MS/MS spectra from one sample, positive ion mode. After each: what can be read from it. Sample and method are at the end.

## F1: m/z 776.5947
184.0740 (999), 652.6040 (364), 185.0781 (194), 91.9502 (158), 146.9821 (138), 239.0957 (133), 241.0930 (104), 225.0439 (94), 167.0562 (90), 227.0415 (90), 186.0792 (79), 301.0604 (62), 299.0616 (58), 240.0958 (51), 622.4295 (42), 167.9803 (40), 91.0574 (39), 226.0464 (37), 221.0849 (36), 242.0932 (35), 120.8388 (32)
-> The ion is C44H84NNaO6P+. Another ion of the same compound would help confirm this. It comes off at 15.0 min. Energy setting: 27.5.
Peak assignments: 146.9821 = C2H5NaO4P+; 652.6040 = C42H79NNaO2+

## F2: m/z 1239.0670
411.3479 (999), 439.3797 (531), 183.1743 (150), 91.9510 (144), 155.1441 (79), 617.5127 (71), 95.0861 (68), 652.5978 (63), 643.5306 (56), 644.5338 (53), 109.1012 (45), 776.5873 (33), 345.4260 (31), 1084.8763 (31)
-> Best ion formula, uncertain: C74H144NO12+. It comes off at 14.7 min. Energy setting: 27.5.
Peak assignments: 95.0861 = C7H11+; 109.1012 = C8H13+; 155.1441 = C10H19O+; 183.1743 = C12H23O+; 411.3479 = C25H47O4+; 439.3797 = C27H51O4+

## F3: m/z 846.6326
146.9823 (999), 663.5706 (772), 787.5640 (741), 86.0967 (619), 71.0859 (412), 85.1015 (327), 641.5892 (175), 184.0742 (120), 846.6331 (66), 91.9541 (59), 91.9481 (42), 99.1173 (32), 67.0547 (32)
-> Likely formula C48H90NO7P ([M+Na]+, ion C48H90NNaO7P+). Class: Glycerophospholipids. It comes off at 14.7 min. Energy setting: 27.5.
Peak assignments: 71.0859 = C5H11+; 85.1015 = C6H13+; 86.0967 = C5H12N+; 146.9823 = C2H5NaO4P+; 787.5640 = C45H81NaO7P+ loss of C3H9N; 846.6331 = C48H90NNaO7P+ (precursor)

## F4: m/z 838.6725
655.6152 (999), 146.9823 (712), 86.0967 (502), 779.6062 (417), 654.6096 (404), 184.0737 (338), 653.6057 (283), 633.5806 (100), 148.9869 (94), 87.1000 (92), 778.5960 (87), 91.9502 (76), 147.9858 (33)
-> The ion is C46H94N3NaO6P+. Another ion of the same compound would help confirm this. It comes off at 14.8 min. Energy setting: 27.5.
Peak assignments: 86.0967 = C5H12N+; 146.9823 = C2H5NaO4P+; 779.6062 = C43H85N2NaO6P+ loss of C3H9N

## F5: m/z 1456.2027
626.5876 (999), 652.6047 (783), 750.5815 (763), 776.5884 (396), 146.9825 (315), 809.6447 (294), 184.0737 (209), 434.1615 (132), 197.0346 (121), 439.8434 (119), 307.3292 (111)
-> Unknown. It comes off at 15.1 min. Energy setting: 27.5.

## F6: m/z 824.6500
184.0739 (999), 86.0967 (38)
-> [M+H]+ of PC O-40:4, C48H90NO7P. It comes off at 15.0 min. Energy setting: 27.5.
Peak assignments: 184.0739 = C5H15NO4P+

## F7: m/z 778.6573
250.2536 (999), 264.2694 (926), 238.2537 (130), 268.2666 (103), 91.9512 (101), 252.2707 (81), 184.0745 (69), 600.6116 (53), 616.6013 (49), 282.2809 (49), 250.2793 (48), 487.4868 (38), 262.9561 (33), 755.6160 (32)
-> Likely formula C47H89NO8 ([M+H-H2O]+, ion C47H88NO7+). It comes off at 14.4 min. Energy setting: 27.5.
Peak assignments: 184.0745 = C12H10NO+; 238.2537 = C16H32N+; 250.2536 = C17H32N+; 252.2707 = C17H34N+; 264.2694 = C18H34N+; 268.2666 = C17H34NO+; 282.2809 = C18H36NO+; 600.6116 = C41H78NO+; 616.6013 = C41H78NO2+

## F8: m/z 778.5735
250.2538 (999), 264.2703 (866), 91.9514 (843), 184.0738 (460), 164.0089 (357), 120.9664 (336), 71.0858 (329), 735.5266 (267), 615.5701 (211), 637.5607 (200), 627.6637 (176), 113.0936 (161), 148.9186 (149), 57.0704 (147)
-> The ion is C43H82NNaO7P+. Class: Glycerophospholipids. Another ion of the same compound would help confirm this. It comes off at 14.5 min. Energy setting: 27.5.
Peak assignments: 57.0704 = C4H9+; 71.0858 = C5H11+; 164.0089 = C2H8NNaO4P+; 264.2703 = C18H34N+; 735.5266 = C41H77NaO7P+ loss of C2H5N

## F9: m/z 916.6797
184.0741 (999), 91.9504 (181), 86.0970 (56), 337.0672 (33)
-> Lipid: PC 46:7 (C54H94NO8P, [M+H]+). It comes off at 14.8 min. Energy setting: 27.5.
Peak assignments: 86.0970 = C5H12N+; 184.0741 = C5H15NO4P+

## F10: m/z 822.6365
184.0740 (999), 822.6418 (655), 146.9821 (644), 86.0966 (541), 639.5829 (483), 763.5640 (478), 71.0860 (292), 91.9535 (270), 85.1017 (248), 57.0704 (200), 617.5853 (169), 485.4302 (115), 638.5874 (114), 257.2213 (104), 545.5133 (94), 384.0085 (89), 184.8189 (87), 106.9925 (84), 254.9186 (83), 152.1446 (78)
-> The ion is C46H90NNaO7P+. Class: Glycerophospholipids. Another ion of the same compound would help confirm this. It comes off at 15.0 min. Energy setting: 27.5.
Peak assignments: 57.0704 = C4H9+; 71.0860 = C5H11+; 85.1017 = C6H13+; 86.0966 = C5H12N+; 146.9821 = C2H5NaO4P+; 152.1446 = C10H18N+; 763.5640 = C43H81NaO7P+ loss of C3H9N; 822.6418 = C46H90NNaO7P+ (precursor)

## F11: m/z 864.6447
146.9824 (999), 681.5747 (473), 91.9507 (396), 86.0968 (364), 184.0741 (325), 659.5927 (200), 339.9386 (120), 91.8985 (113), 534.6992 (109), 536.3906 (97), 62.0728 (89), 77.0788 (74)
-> [M+Na]+ of PC 40:2, C48H92NO8P. Another ion of the same compound would help confirm this. It comes off at 15.3 min. Energy setting: 27.5.
Peak assignments: 86.0968 = C5H12N+; 146.9824 = C2H5NaO4P+

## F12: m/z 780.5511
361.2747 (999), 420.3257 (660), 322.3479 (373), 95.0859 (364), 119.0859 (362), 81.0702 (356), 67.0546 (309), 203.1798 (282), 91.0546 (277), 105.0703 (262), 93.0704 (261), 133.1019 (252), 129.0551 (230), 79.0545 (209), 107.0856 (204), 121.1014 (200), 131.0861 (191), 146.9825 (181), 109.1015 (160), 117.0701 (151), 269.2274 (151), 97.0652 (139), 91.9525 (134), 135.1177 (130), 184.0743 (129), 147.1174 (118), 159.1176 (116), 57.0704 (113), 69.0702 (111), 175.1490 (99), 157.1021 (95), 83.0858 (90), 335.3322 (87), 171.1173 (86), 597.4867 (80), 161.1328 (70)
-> The ion is C44H79NO8P+. Class: Glycerophospholipids. It comes off at 14.7 min. Energy setting: 27.5.
Peak assignments: 57.0704 = C4H9+; 67.0546 = C5H7+; 69.0702 = C5H9+; 79.0545 = C6H7+; 81.0702 = C6H9+; 83.0858 = C6H11+; 91.0546 = C7H7+; 93.0704 = C7H9+; 95.0859 = C7H11+; 97.0652 = C6H9O+; 105.0703 = C8H9+; 107.0856 = C8H11+; 109.1015 = C8H13+; 117.0701 = C9H9+; 119.0859 = C9H11+; 121.1014 = C9H13+; 129.0551 = C6H9O3+; 131.0861 = C10H11+; 133.1019 = C10H13+; 135.1177 = C10H15+; 147.1174 = C11H15+; 157.1021 = C12H13+; 159.1176 = C12H15+; 161.1328 = C12H17+; 171.1173 = C13H15+; 175.1490 = C13H19+; 184.0743 = C5H15NO4P+; 203.1798 = C15H23+; 269.2274 = C20H29+; 322.3479 = C22H44N+; 335.3322 = C23H43O+; 361.2747 = C23H37O3+

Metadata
Organism or sample type: Mus musculus
MS platform: Thermo Q Exactive Orbitrap
Treatment: dimethyl fumarate
Material: blood plasma
Medium: linoleic acid-enriched diet
Sample metadata: sample source: Plasma; chromatography: Reversed phase; Thermo Acclaim C30 (150 x 2.1mm,3um); diet: LA
Project: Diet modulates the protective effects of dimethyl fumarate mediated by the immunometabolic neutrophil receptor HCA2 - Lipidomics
